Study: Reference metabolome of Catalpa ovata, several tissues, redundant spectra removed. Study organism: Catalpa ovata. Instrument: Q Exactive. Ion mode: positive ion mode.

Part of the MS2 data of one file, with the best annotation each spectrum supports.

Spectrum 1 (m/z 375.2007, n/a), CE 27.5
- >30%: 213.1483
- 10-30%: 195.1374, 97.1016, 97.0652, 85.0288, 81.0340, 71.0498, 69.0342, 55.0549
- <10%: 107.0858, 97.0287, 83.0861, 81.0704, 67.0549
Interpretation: C18H31O8+; most likely C18H30O8 as [M+H]+. No structure assigned. Confidence 0.84.
Annotated peaks: 55.0549 C4H7+ | 67.0549 C5H7+ | 69.0342 C4H5O+ | 71.0498 C4H7O+ | 81.0340 C5H5O+ | 81.0704 C6H9+ | 83.0861 C6H11+ | 85.0288 C4H5O2+ | 97.0287 C5H5O2+ | 97.0652 C6H9O+ | 97.1016 C7H13+ | 107.0858 C8H11+ | 195.1374 C12H19O2+ | 213.1483 C12H21O3+

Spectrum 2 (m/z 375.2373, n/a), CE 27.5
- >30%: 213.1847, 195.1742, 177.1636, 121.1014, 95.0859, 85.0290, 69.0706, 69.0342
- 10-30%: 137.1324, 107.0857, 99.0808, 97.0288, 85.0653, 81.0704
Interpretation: Ion formula C19H35O7+; adduct and structure open. Confidence 1.00.
Annotated peaks: 69.0342 C4H5O+ | 69.0706 C5H9+ | 81.0704 C6H9+ | 85.0290 C4H5O2+ | 85.0653 C5H9O+ | 95.0859 C7H11+ | 97.0288 C5H5O2+ | 99.0808 C6H11O+ | 107.0857 C8H11+ | 121.1014 C9H13+ | 137.1324 C10H17+ | 177.1636 C13H21+ | 195.1742 C13H23O+ | 213.1847 C13H25O2+

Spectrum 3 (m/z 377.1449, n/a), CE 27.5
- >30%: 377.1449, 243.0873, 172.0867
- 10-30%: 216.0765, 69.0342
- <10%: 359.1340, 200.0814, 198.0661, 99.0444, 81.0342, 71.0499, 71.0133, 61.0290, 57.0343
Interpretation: Putatively Riboflavin (C17H20N4O6, [M+H]+): Cc1cc2nc3c(=O)[nH]c(=O)nc-3n(CC(O)C(O)C(O)CO)c2cc1C. Class: Organoheterocyclic compounds > Pteridines and derivatives.
Annotated peaks: 57.0343 C3H5O+ | 61.0290 C2H5O2+ | 69.0342 C4H5O+ | 71.0133 C3H3O2+ | 71.0499 C4H7O+ | 81.0342 C5H5O+ | 99.0444 C5H7O2+ | 172.0867 C10H10N3+ | 198.0661 C11H8N3O+ | 200.0814 C11H10N3O+ | 216.0765 C11H10N3O2+ | 377.1449 C17H21N4O6+ (precursor)

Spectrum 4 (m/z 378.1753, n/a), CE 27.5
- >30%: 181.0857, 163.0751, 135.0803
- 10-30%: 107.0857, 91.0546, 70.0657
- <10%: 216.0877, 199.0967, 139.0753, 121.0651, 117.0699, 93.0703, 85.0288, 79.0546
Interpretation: Ion formula C16H28NO9+; adduct and structure open. Likely class: Prenol lipids. Confidence 1.00.
Annotated peaks: 79.0546 C6H7+ | 85.0288 C4H5O2+ | 91.0546 C7H7+ | 93.0703 C7H9+ | 107.0857 C8H11+ | 117.0699 C9H9+ | 121.0651 C8H9O+ | 135.0803 C9H11O+ | 139.0753 C8H11O2+ | 163.0751 C10H11O2+ | 181.0857 C10H13O3+ | 199.0967 C10H15O4+ | 216.0877 C9H14NO5+

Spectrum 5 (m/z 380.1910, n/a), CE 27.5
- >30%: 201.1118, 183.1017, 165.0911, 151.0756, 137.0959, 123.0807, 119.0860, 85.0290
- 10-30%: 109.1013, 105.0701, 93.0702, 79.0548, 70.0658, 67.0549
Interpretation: C16H30NO9+; most likely C16H26O9 as [M+NH4]+. No structure assigned. Confidence 0.95.
Annotated peaks: 67.0549 C5H7+ | 79.0548 C6H7+ | 85.0290 C4H5O2+ | 93.0702 C7H9+ | 105.0701 C8H9+ | 109.1013 C8H13+ | 119.0860 C9H11+ | 123.0807 C8H11O+ | 137.0959 C9H13O+ | 151.0756 C9H11O2+ | 165.0911 C10H13O2+ | 183.1017 C10H15O3+ | 201.1118 C10H17O4+

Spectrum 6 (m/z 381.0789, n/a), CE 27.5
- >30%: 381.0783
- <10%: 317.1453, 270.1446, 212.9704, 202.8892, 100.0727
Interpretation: Not annotated.

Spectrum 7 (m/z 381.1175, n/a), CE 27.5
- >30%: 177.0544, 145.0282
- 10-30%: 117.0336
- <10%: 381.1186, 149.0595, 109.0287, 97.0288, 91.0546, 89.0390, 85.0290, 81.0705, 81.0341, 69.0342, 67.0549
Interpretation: Ion formula C18H21O9+; adduct and structure open. Likely class: Cinnamic acids and derivatives. Confidence 0.96.
Annotated peaks: 89.0390 C7H5+ | 117.0336 C8H5O+ | 145.0282 C9H5O2+ | 149.0595 C9H9O2+ | 177.0544 C10H9O3+ | 381.1186 C18H21O9+ (precursor)

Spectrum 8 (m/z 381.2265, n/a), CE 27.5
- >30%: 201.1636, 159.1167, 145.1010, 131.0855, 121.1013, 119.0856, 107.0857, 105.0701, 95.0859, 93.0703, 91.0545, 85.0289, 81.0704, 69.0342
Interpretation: Ion formula C21H33O6+; adduct and structure open. Confidence 0.93.
Annotated peaks: 69.0342 C4H5O+ | 81.0704 C6H9+ | 85.0289 C4H5O2+ | 91.0545 C7H7+ | 93.0703 C7H9+ | 95.0859 C7H11+ | 105.0701 C8H9+ | 107.0857 C8H11+ | 119.0856 C9H11+ | 121.1013 C9H13+ | 131.0855 C10H11+ | 145.1010 C11H13+ | 159.1167 C12H15+ | 201.1636 C15H21+

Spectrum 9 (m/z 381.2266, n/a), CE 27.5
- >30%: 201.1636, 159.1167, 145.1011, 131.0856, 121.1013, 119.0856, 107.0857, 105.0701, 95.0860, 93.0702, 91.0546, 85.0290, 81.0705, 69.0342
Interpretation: Ion formula C21H33O6+; adduct and structure open. Confidence 0.93.
Annotated peaks: 69.0342 C4H5O+ | 81.0705 C6H9+ | 85.0290 C4H5O2+ | 91.0546 C7H7+ | 93.0702 C7H9+ | 95.0860 C7H11+ | 105.0701 C8H9+ | 107.0857 C8H11+ | 119.0856 C9H11+ | 121.1013 C9H13+ | 131.0856 C10H11+ | 145.1011 C11H13+ | 159.1167 C12H15+ | 201.1636 C15H21+

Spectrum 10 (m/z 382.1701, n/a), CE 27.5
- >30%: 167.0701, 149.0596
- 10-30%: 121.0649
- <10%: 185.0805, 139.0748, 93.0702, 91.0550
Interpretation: C15H28NO10+; most likely C15H24O10 as [M+NH4]+. No structure assigned. Likely class: Prenol lipids. Confidence 0.97.
Chance of each structure for C15H24O10 [M+NH4]+: Harpagide, CC1(O)CC(O)C2(O)C=COC(OC3OC(CO)C(O)C(O)C3O)C12 0.15 | CC1(O)C(O)CC2(O)C=COC(OC3OC(CO)C(O)C(O)C3O)C21 0.03 | not listed 0.82
Annotated peaks: 121.0649 C8H9O+ | 149.0596 C9H9O2+ | 167.0701 C9H11O3+ | 185.0805 C9H13O4+

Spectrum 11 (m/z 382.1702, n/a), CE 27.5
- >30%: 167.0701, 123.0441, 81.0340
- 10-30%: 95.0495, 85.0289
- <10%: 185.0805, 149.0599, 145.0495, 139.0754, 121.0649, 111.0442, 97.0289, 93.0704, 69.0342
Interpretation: C15H28NO10+; most likely C15H24O10 as [M+NH4]+. No structure assigned. Likely class: Prenol lipids. Confidence 0.98.
Annotated peaks: 69.0342 C4H5O+ | 81.0340 C5H5O+ | 85.0289 C4H5O2+ | 93.0704 C7H9+ | 95.0495 C6H7O+ | 111.0442 C6H7O2+ | 121.0649 C8H9O+ | 123.0441 C7H7O2+ | 145.0495 C6H9O4+ | 149.0599 C9H9O2+ | 167.0701 C9H11O3+ | 185.0805 C9H13O4+

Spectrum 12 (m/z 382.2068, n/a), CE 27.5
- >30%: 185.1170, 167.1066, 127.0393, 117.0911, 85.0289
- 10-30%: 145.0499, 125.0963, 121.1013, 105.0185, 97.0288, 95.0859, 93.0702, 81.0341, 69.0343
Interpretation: C16H32NO9+; most likely C16H28O9 as [M+NH4]+. No structure assigned. Confidence 0.98.
Annotated peaks: 69.0343 C4H5O+ | 81.0341 C5H5O+ | 85.0289 C4H5O2+ | 93.0702 C7H9+ | 95.0859 C7H11+ | 97.0288 C5H5O2+ | 105.0185 C3H5O4+ | 117.0911 C6H13O2+ | 121.1013 C9H13+ | 125.0963 C8H13O+ | 127.0393 C6H7O3+ | 145.0499 C6H9O4+ | 167.1066 C10H15O2+ | 185.1170 C10H17O3+

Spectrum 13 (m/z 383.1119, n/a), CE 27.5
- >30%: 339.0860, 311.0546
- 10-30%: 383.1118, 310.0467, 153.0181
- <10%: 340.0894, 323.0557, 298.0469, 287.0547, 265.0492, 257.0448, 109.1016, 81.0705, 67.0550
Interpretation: Tentative composition C21H19O7+. Confidence 0.61.
Annotated peaks: 67.0550 C5H7+ | 153.0181 C7H5O4+ | 287.0547 C15H11O6+ | 310.0467 C17H10O6+• | 311.0546 C17H11O6+ | 323.0557 C18H11O6+ | 339.0860 C19H15O6+ | 383.1118 C21H19O7+ (precursor)

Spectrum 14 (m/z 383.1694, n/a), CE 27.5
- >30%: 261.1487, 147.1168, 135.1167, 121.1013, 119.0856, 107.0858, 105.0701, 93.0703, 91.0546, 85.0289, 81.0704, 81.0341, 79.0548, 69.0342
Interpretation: Ion formula C19H27O8+; adduct and structure open. Confidence 0.93.
Annotated peaks: 69.0342 C4H5O+ | 79.0548 C6H7+ | 81.0341 C5H5O+ | 81.0704 C6H9+ | 85.0289 C4H5O2+ | 91.0546 C7H7+ | 93.0703 C7H9+ | 105.0701 C8H9+ | 107.0858 C8H11+ | 119.0856 C9H11+ | 121.1013 C9H13+ | 135.1167 C10H15+ | 147.1168 C11H15+ | 261.1487 C16H21O3+

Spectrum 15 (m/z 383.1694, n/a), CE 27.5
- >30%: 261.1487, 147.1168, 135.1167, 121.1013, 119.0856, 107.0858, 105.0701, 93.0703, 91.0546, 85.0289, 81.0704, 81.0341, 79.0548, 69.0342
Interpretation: Ion formula C19H27O8+; adduct and structure open. Confidence 0.93.
Annotated peaks: 69.0342 C4H5O+ | 79.0548 C6H7+ | 81.0341 C5H5O+ | 81.0704 C6H9+ | 85.0289 C4H5O2+ | 91.0546 C7H7+ | 93.0703 C7H9+ | 105.0701 C8H9+ | 107.0858 C8H11+ | 119.0856 C9H11+ | 121.1013 C9H13+ | 135.1167 C10H15+ | 147.1168 C11H15+ | 261.1487 C16H21O3+

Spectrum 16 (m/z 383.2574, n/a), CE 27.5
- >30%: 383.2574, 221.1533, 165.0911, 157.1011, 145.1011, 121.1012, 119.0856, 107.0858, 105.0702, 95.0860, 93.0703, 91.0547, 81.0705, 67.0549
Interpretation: C25H35O3+; most likely C25H34O3 as [M+H]+. No structure assigned. Likely class: Prenol lipids. Confidence 0.74.
Chance of each structure for C25H34O3 [M+H]+: 5,6-epoxy-3-hydroxy-5,6-dihydro-12'-apo-beta-caroten-12'-al, CC(C=O)=CC=CC=C(C)C=CC=C(C)C=CC12OC1(C)CC(O)CC2(C)C 0.25 | CC(C=O)=CC=CC=C(C)C=CC=C(C)C=C=C1C(C)(C)CC(O)CC1(C)O 0.04 | CC(C=CC=C(C)C=CC1=C(C)C(=O)C(O)CC1(C)C)=CC=CC=C(C)CO (in silico) 0.03 | not listed 0.68
Annotated peaks: 67.0549 C5H7+ | 81.0705 C6H9+ | 91.0547 C7H7+ | 93.0703 C7H9+ | 95.0860 C7H11+ | 105.0702 C8H9+ | 107.0858 C8H11+ | 119.0856 C9H11+ | 121.1012 C9H13+ | 145.1011 C11H13+ | 157.1011 C12H13+ | 165.0911 C10H13O2+ | 221.1533 C14H21O2+ | 383.2574 C25H35O3+ (precursor)

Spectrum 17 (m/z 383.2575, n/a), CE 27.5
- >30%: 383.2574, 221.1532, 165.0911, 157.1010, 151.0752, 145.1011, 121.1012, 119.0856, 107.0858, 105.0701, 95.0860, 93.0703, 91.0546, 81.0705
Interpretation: C25H35O3+; most likely C25H34O3 as [M+H]+. No structure assigned. Likely class: Prenol lipids. Confidence 0.74.
Chance of each structure for C25H34O3 [M+H]+: 5,6-epoxy-3-hydroxy-5,6-dihydro-12'-apo-beta-caroten-12'-al, CC(C=O)=CC=CC=C(C)C=CC=C(C)C=CC12OC1(C)CC(O)CC2(C)C 0.25 | CC(C=O)=CC=CC=C(C)C=CC=C(C)C=C=C1C(C)(C)CC(O)CC1(C)O 0.04 | CC(C=CC=C(C)C=CC1=C(C)C(=O)C(O)CC1(C)C)=CC=CC=C(C)CO (in silico) 0.03 | not listed 0.68
Annotated peaks: 81.0705 C6H9+ | 91.0546 C7H7+ | 93.0703 C7H9+ | 95.0860 C7H11+ | 105.0701 C8H9+ | 107.0858 C8H11+ | 119.0856 C9H11+ | 121.1012 C9H13+ | 145.1011 C11H13+ | 151.0752 C9H11O2+ | 157.1010 C12H13+ | 165.0911 C10H13O2+ | 221.1532 C14H21O2+ | 383.2574 C25H35O3+ (precursor)

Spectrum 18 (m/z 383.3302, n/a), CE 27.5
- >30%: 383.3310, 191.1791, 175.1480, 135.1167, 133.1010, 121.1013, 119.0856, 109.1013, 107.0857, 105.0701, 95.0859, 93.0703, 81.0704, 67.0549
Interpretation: Ion formula C27H43O+; adduct and structure open. Likely class: Steroids and steroid derivatives. Confidence 1.00.
Annotated peaks: 67.0549 C5H7+ | 81.0704 C6H9+ | 93.0703 C7H9+ | 95.0859 C7H11+ | 105.0701 C8H9+ | 107.0857 C8H11+ | 109.1013 C8H13+ | 119.0856 C9H11+ | 121.1013 C9H13+ | 133.1010 C10H13+ | 135.1167 C10H15+ | 175.1480 C13H19+ | 191.1791 C14H23+ | 383.3310 C27H43O+ (precursor)

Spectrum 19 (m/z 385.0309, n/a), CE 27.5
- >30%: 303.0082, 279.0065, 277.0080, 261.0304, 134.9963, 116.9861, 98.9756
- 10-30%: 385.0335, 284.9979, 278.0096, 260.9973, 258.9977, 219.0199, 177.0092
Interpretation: No annotation.

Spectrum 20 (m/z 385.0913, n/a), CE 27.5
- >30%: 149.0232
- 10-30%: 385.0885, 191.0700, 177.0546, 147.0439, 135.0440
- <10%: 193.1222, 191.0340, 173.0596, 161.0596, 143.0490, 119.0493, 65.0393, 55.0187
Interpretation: C20H17O8+; most likely C20H16O8 as [M+H]+. No structure assigned. Confidence 0.89.
Annotated peaks: 55.0187 C3H3O+ | 65.0393 C5H5+ | 119.0493 C8H7O+ | 135.0440 C8H7O2+ | 143.0490 C10H7O+ | 147.0439 C9H7O2+ | 149.0232 C8H5O3+ | 161.0596 C10H9O2+ | 173.0596 C11H9O2+ | 177.0546 C10H9O3+ | 191.0340 C10H7O4+ | 191.0700 C11H11O3+ | 385.0885 C20H17O8+ (precursor)

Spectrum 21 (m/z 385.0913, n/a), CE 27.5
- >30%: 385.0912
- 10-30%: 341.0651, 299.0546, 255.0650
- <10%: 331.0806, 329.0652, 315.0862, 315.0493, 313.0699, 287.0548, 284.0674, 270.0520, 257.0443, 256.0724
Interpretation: Tentative composition C20H17O8+. Confidence 0.77.
Chance of each structure for C20H16O8 [M+H]+: COc1cc(O)c2c(=O)c3c(OC)cc4c(c3oc2c1OC)C1C=COC1O4 0.10 | not listed 0.90
Annotated peaks: 255.0650 C15H11O4+ | 256.0724 C15H12O4+• | 257.0443 C14H9O5+ | 270.0520 C15H10O5+• | 284.0674 C16H12O5+• | 287.0548 C15H11O6+ | 299.0546 C16H11O6+ | 313.0699 C17H13O6+ | 315.0493 C16H11O7+ | 315.0862 C17H15O6+ | 329.0652 C17H13O7+ | 331.0806 C17H15O7+ | 341.0651 C18H13O7+ | 385.0912 C20H17O8+ (precursor)

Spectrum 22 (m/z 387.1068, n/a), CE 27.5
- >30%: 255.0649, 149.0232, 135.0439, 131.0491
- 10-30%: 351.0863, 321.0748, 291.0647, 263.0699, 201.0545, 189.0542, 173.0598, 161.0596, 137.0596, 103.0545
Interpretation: Tentative composition C20H19O8+. Confidence 0.88.
Chance of each structure for C20H18O8 [M+H]+: OC12COC(c3ccc4c(c3)OCO4)C1(O)COC2c1ccc2c(c1)OCO2 0.10 | Arboreol, OC1(c2ccc3c(c2)OCO3)OCC2C(c3ccc4c(c3)OCO4)OCC21O 0.05 | not listed 0.85
Annotated peaks: 103.0545 C8H7+ | 131.0491 C9H7O+ | 135.0439 C8H7O2+ | 137.0596 C8H9O2+ | 149.0232 C8H5O3+ | 161.0596 C10H9O2+ | 173.0598 C11H9O2+ | 189.0542 C11H9O3+ | 201.0545 C12H9O3+ | 255.0649 C15H11O4+ | 263.0699 C17H11O3+ | 291.0647 C18H11O4+ | 351.0863 C20H15O6+

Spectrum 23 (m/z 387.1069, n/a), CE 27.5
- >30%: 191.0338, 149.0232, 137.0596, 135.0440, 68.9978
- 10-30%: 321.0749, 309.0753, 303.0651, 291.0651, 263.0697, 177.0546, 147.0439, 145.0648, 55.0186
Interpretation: C20H19O8+; most likely C20H18O8 as [M+H]+. No structure assigned. Confidence 0.97.
Annotated peaks: 55.0186 C3H3O+ | 68.9978 C3HO2+ | 135.0440 C8H7O2+ | 137.0596 C8H9O2+ | 145.0648 C10H9O+ | 147.0439 C9H7O2+ | 149.0232 C8H5O3+ | 177.0546 C10H9O3+ | 191.0338 C10H7O4+ | 263.0697 C17H11O3+ | 291.0651 C18H11O4+ | 303.0651 C19H11O4+ | 309.0753 C18H13O5+

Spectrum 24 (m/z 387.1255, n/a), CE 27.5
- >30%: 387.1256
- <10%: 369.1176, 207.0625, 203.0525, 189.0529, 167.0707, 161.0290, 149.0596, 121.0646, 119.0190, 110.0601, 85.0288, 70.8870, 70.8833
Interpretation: C15H24NaO10+; most likely C15H24O10 as [M+Na]+. No structure assigned. Confidence 0.95.
Chance of each structure for C15H24O10 [M+Na]+: Harpagide, CC1(O)CC(O)C2(O)C=COC(OC3OC(CO)C(O)C(O)C3O)C12 0.11 | not listed 0.89
Annotated peaks: 85.0288 C4H5O2+ | 121.0646 C8H9O+ | 149.0596 C9H9O2+ | 167.0707 C9H11O3+ | 189.0529 C9H10NaO3+ | 203.0525 C6H12NaO6+ | 207.0625 C9H12NaO4+ | 387.1256 C15H24NaO10+ (precursor)

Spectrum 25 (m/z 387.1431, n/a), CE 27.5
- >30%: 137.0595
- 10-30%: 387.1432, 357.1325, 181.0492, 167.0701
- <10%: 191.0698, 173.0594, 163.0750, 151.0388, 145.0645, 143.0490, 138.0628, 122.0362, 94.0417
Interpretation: Ion formula C21H23O7+; adduct and structure open. Confidence 1.00.
Annotated peaks: 137.0595 C8H9O2+ | 151.0388 C8H7O3+ | 167.0701 C9H11O3+ | 181.0492 C9H9O4+ | 191.0698 C11H11O3+ | 357.1325 C20H21O6+ | 387.1432 C21H23O7+ (precursor)

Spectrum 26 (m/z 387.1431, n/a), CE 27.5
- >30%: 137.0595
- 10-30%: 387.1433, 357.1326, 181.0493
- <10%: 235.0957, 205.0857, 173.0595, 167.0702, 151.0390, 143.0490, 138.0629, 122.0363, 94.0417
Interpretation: Ion formula C21H23O7+; adduct and structure open. Confidence 1.00.
Annotated peaks: 137.0595 C8H9O2+ | 167.0702 C9H11O3+ | 181.0493 C9H9O4+ | 357.1326 C20H21O6+ | 387.1433 C21H23O7+ (precursor)

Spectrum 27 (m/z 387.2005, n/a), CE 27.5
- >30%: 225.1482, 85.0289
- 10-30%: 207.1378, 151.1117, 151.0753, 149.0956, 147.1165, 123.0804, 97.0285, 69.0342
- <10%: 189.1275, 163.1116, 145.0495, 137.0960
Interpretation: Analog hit: Megastigm-5-en-4-one 9-glucoside | CC1=C(CCC(C)OC2OC(CO)C(O)C(O)C2O)C(C)(C)CCC1=O | [M+H]+ | delta +13.9793 | +O -H2. So [M+H]+ of C19H30O8. The scaffold is a hypothesis.
Annotated peaks: 69.0342 C4H5O+ | 85.0289 C4H5O2+ | 97.0285 C5H5O2+ | 123.0804 C8H11O+ | 137.0960 C9H13O+ | 145.0495 C6H9O4+ | 147.1165 C11H15+ | 149.0956 C10H13O+ | 151.0753 C9H11O2+ | 163.1116 C11H15O+ | 189.1275 C13H17O+ | 207.1378 C13H19O2+ | 225.1482 C13H21O3+

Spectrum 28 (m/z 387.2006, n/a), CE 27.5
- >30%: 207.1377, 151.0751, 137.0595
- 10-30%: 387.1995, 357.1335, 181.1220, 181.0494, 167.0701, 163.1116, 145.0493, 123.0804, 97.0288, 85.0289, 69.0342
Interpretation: Ion formula C19H31O8+; adduct and structure open. Confidence 1.00.
Annotated peaks: 69.0342 C4H5O+ | 85.0289 C4H5O2+ | 97.0288 C5H5O2+ | 123.0804 C8H11O+ | 137.0595 C8H9O2+ | 145.0493 C6H9O4+ | 151.0751 C9H11O2+ | 163.1116 C11H15O+ | 167.0701 C9H11O3+ | 181.0494 C9H9O4+ | 181.1220 C11H17O2+ | 207.1377 C13H19O2+ | 387.1995 C19H31O8+ (precursor)

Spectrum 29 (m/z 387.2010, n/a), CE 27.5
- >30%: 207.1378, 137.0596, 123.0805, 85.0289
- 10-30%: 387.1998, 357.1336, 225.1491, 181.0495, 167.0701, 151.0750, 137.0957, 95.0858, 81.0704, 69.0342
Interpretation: Ion formula C19H31O8+; adduct and structure open. Confidence 1.00.
Annotated peaks: 69.0342 C4H5O+ | 81.0704 C6H9+ | 85.0289 C4H5O2+ | 95.0858 C7H11+ | 123.0805 C8H11O+ | 137.0596 C8H9O2+ | 137.0957 C9H13O+ | 151.0750 C9H11O2+ | 167.0701 C9H11O3+ | 181.0495 C9H9O4+ | 207.1378 C13H19O2+ | 225.1491 C13H21O3+ | 387.1998 C19H31O8+ (precursor)

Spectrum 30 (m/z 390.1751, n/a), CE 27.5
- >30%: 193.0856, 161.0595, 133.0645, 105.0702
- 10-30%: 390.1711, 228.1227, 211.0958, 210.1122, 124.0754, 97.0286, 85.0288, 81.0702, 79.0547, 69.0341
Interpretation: Ion formula C17H28NO9+; adduct and structure open. Confidence 1.00.
Annotated peaks: 69.0341 C4H5O+ | 79.0547 C6H7+ | 81.0702 C6H9+ | 85.0288 C4H5O2+ | 97.0286 C5H5O2+ | 105.0702 C8H9+ | 133.0645 C9H9O+ | 161.0595 C10H9O2+ | 193.0856 C11H13O3+ | 210.1122 C11H16NO3+ | 211.0958 C11H15O4+ | 228.1227 C11H18NO4+

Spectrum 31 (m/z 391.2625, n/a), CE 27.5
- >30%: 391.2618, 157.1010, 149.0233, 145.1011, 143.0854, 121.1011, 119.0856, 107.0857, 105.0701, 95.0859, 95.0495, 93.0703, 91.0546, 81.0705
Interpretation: Tentative composition C27H35O2+. Confidence 0.81.
Annotated peaks: 81.0705 C6H9+ | 91.0546 C7H7+ | 93.0703 C7H9+ | 95.0495 C6H7O+ | 95.0859 C7H11+ | 105.0701 C8H9+ | 107.0857 C8H11+ | 119.0856 C9H11+ | 121.1011 C9H13+ | 143.0854 C11H11+ | 145.1011 C11H13+ | 157.1010 C12H13+ | 391.2618 C27H35O2+ (precursor)

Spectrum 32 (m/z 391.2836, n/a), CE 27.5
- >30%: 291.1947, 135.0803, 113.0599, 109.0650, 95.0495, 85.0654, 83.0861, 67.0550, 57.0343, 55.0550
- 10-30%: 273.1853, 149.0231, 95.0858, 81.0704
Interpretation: Ion formula C24H39O4+; adduct and structure open. Confidence 1.00.
Annotated peaks: 55.0550 C4H7+ | 57.0343 C3H5O+ | 67.0550 C5H7+ | 81.0704 C6H9+ | 83.0861 C6H11+ | 85.0654 C5H9O+ | 95.0495 C6H7O+ | 95.0858 C7H11+ | 109.0650 C7H9O+ | 113.0599 C6H9O2+ | 135.0803 C9H11O+ | 149.0231 C8H5O3+ | 273.1853 C18H25O2+ | 291.1947 C18H27O3+

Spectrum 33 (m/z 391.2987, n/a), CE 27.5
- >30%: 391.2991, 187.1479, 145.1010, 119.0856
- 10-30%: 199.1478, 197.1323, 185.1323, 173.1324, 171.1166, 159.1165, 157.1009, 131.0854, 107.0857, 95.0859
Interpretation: Formula only (level 4): ion C28H39O+; adduct uncertain.
Annotated peaks: 95.0859 C7H11+ | 107.0857 C8H11+ | 119.0856 C9H11+ | 131.0854 C10H11+ | 145.1010 C11H13+ | 157.1009 C12H13+ | 159.1165 C12H15+ | 171.1166 C13H15+ | 173.1324 C13H17+ | 185.1323 C14H17+ | 187.1479 C14H19+ | 197.1323 C15H17+ | 199.1478 C15H19+ | 391.2991 C28H39O+ (precursor)
